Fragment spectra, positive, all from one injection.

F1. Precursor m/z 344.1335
147.0439:100 C9H7O2+|119.0491:47 C8H7O+|91.0541:44 C7H7+|124.0392:43|106.0287:35|165.0545:31 C9H9O3+|85.0283:29 C4H5O2+|78.0337:25|69.0334:11 C4H5O+|81.0334:10 C5H5O+|96.0442:7|97.0283:7 C5H5O2+|250.0707:6 C12H12NO5+|65.0385:6 C5H5+|109.0282:6 C6H5O2+|127.0388:6 C6H7O3+|268.0808:6 C12H14NO6+|80.0494:5|145.0502:3|123.0446:3|57.0337:3|98.9756:3
Result: Composition C15H22NO8+; not identified further. Likely class: Organooxygen compounds. (p = 1.00). RT 241 s. Energy setting: 60.

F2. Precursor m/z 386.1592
70.0651:100 C4H8N+|177.0544:55 C10H9O3+|123.0438:18 C7H7O2+|329.1015:9 C18H17O6+|149.0595:9 C9H9O2+|147.0439:9 C9H7O2+|91.0540:8 C7H7+|68.9970:6 C3HO2+|119.0490:5 C8H7O+|121.0647:5 C8H9O+|386.1591:4 precursor|95.0490:4 C6H7O+|103.0541:4 C8H7+|105.0445:4|165.0544:3|79.0541:3|135.0439:3|107.0490:3|93.0697:2|234.1122:2|77.0384:2|81.0697:1
Result: Composition C21H24NO6+; not identified further. Another ion of the same compound would help confirm this. (p = 0.97). RT 240 s. Energy setting: 60.

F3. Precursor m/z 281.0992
281.0994:100 precursor|206.0550:43 C9H11NaO4+•|250.0814:4|207.0627:3 C9H12NaO4+|136.0618:3|201.8231:1|127.9911:1|56.9651:1
Result: C12H18NaO6+; most likely C12H18O6 as [M+Na]+. No structure assigned. (p = 0.97). RT 241 s. Energy setting: 60.
Chance of each structure for C12H18O6 [M+Na]+: 3-[4-(hydroxymethyl)-2,6-dimethoxyphenoxy]propane-1,2-diol, COc1cc(CO)cc(OC)c1OCC(O)CO: 12%; 3-(3,4,5-trimethoxyphenoxy)propane-1,2-diol, COc1cc(OCC(O)CO)cc(OC)c1OC: 4%; none of these: 84%

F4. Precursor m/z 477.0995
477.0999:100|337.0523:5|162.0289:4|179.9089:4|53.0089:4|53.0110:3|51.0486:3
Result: No confident match or formula. RT 237 s. Energy setting: 60.

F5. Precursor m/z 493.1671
205.0470:100 C9H10NaO4+|493.1681:91 precursor|266.0754:44 C11H15NaO6+•|267.0837:8 C11H16NaO6+|445.1474:6 C21H26NaO9+|249.0741:4|203.0683:3|219.0630:3|220.1164:3|240.2230:3|93.9552:2|87.0591:2
Result: C22H30NaO11+; most likely C22H30O11 as [M+Na]+. No structure assigned. (p = 0.98). RT 234 s. Energy setting: 60.
Chance of each structure for C22H30O11 [M+Na]+: COc1cc(C(O)C(CO)Oc2c(OC)cc(C(O)C(O)CO)cc2OC)cc(OC)c1O (in silico): 18%; none of these: 82%

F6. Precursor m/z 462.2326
265.1432:100 C15H21O4+|247.1324:53 C15H19O3+|91.0541:53 C7H7+|105.0697:51 C8H9+|119.0856:49 C9H11+|135.0801:42 C9H11O+|69.0334:39 C4H5O+|131.0851:32 C10H11+|95.0489:31 C6H7O+|203.1066:30 C13H15O2+|121.0647:28 C8H9O+|175.0756:28 C11H11O2+|85.0283:27 C4H5O2+|201.1273:26 C14H17O+|93.0698:26 C7H9+|67.0543:25 C5H7+|79.0541:25 C6H7+|147.0805:21 C10H11O+|165.0910:20 C10H13O2+|158.0728:20 C11H10O+•|145.1017:20 C11H13+|229.1219:19 C15H17O2+
Result: C21H36NO10+; most likely C21H32O10 as [M+NH4]+. No structure assigned. (p = 0.99). RT 239 s. Energy setting: 60.

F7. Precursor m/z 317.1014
165.0545:100 C9H9O3+|123.0439:68 C7H7O2+|69.0334:63 C4H5O+|147.0439:25 C9H7O2+|91.0541:17 C7H7+|119.0490:13 C8H7O+|95.0491:8 C6H7O+|141.0544:6|207.0654:6|161.0596:5 C10H9O2+|153.0542:5 C8H9O3+|137.0600:5 C8H9O2+|77.0386:5 C6H5+|68.9972:5 C3HO2+|105.0447:5|65.0387:4 C5H5+|105.0335:4 C7H5O+|115.0541:4 C9H7+|317.1019:3 precursor|189.0551:3 C11H9O3+|79.0543:3 C6H7+|67.0542:3 C5H7+
Result: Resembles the [M+H]+ spectrum of epicatechin (Oc1cc(O)c2c(c1)OC(c1ccc(O)c(O)c1)C(O)C2, m/z 291.0863); the precursor differs by +C2H2. So [M+H]+ of C17H16O6. Probably C2H2 more (two carbons and a double bond); the site is not known. The formula is firmer than the structure. RT 234 s. Energy setting: 60.

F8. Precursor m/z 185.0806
153.0545:100 C8H9O3+|125.0596:97 C7H9O2+|110.0361:58 C6H6O2+•|95.0126:47 C5H3O2+|154.0623:46 C8H10O3+•|139.0388:40 C7H7O3+|185.0807:39 precursor|111.0439:27 C6H7O2+|116.9717:17|127.0388:15 C6H7O3+|117.9795:14|68.9970:12 C3HO2+|65.0385:11 C5H5+|170.0573:9|58.9426:8|99.0440:8 C5H7O2+|79.0177:7 C5H3O+|82.0411:7|57.9348:7|95.0491:6 C6H7O+|93.0333:6 C6H5O+|155.0336:6 C7H7O4+
Result: C9H13O4+; most likely C9H12O4 as [M+H]+. No structure assigned. Likely class: Phenols. (p = 0.96). RT 241 s. Energy setting: 60.
Chance of each structure for C9H12O4 [M+H]+: 3,4,5-Trimethoxyphenol, COc1cc(O)cc(OC)c1OC: 18%; 2,4,5-trimethoxyphenol, COc1cc(OC)c(OC)cc1O: 6%; 2,3,5-trimethoxyphenol, COc1cc(O)c(OC)c(OC)c1: 6%; none of these: 70%

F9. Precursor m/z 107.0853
91.0541:100 C7H7+|107.0854:45 precursor|105.0698:26|65.0384:19 C5H5+|79.0541:16 C6H7+|105.0446:8|56.9649:7|95.0491:5|92.0620:3|88.9522:2|77.0384:2|93.0366:2|90.9664:2
Result: Composition C8H11+; not identified further. (p = 1.00). RT 235 s. Energy setting: 60.

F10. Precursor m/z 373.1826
373.1830:100 precursor|203.0523:19 C6H12NaO6+|123.0439:5 C7H7O2+|193.1200:4 C10H18NaO2+|181.0490:2 C9H9O4+|67.0545:1 C5H7+|98.0957:1|65.9092:1
Result: C16H30NaO8+; most likely C16H30O8 as [M+Na]+. No structure assigned. (p = 0.99). RT 235 s. Energy setting: 60.
Chance of each structure for C16H30O8 [M+Na]+: p-Menthane-1,7,8-triol 8-glucoside, CC(C)(OC1OC(CO)C(O)C(O)C1O)C1CCC(O)(CO)CC1: 4%; p-Menthane-1,2,8-triol 8-glucoside, CC1(O)CCC(C(C)(C)OC2OC(CO)C(O)C(O)C2O)CC1O: 4%; C=CC(C)(CCC(O)C(C)(C)O)OC1OC(CO)C(O)C(O)C1O: 3%; none of these: 89%

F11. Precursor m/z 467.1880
467.1885:100 precursor|449.1779:6 C21H30NaO9+|287.1252:4 C15H20NaO4+|51.9100:3|51.9072:2|153.0179:2 C7H5O4+|305.1359:1 C15H22NaO5+|203.0520:1 C6H12NaO6+|139.0391:1 C7H7O3+|279.1454:1|347.1362:1|267.7990:1|162.8020:1
Result: C21H32NaO10+; most likely C21H32O10 as [M+Na]+. No structure assigned. (p = 0.99). RT 237 s. Energy setting: 60.

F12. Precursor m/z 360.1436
208.0967:100 C11H14NO3+|191.0701:84 C11H11O3+|123.0439:65 C7H7O2+|91.0541:28 C7H7+|163.0752:28 C10H11O2+|147.0439:22 C9H7O2+|95.0490:18 C6H7O+|190.0862:18 C11H12NO2+|119.0490:13 C8H7O+|117.0698:13 C9H9+|68.9970:13 C3HO2+|165.0544:12 C9H9O3+|121.0647:11 C8H9O+|173.0597:11 C11H9O2+|115.0541:11 C9H7+|79.0541:10 C6H7+|67.0541:10 C5H7+|135.0802:9 C9H11O+|179.0701:9 C10H11O3+|360.1439:8 precursor|325.1067:8 C19H17O5+|343.1174:8 C19H19O6+
Result: Composition C19H22NO6+; not identified further. Likely class: Flavonoids. (p = 0.99). RT 240 s. Energy setting: 60.

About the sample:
Acquired on: Thermo Q Exactive Orbitrap
Run type: pooled QC
Method: positive mode
Sample: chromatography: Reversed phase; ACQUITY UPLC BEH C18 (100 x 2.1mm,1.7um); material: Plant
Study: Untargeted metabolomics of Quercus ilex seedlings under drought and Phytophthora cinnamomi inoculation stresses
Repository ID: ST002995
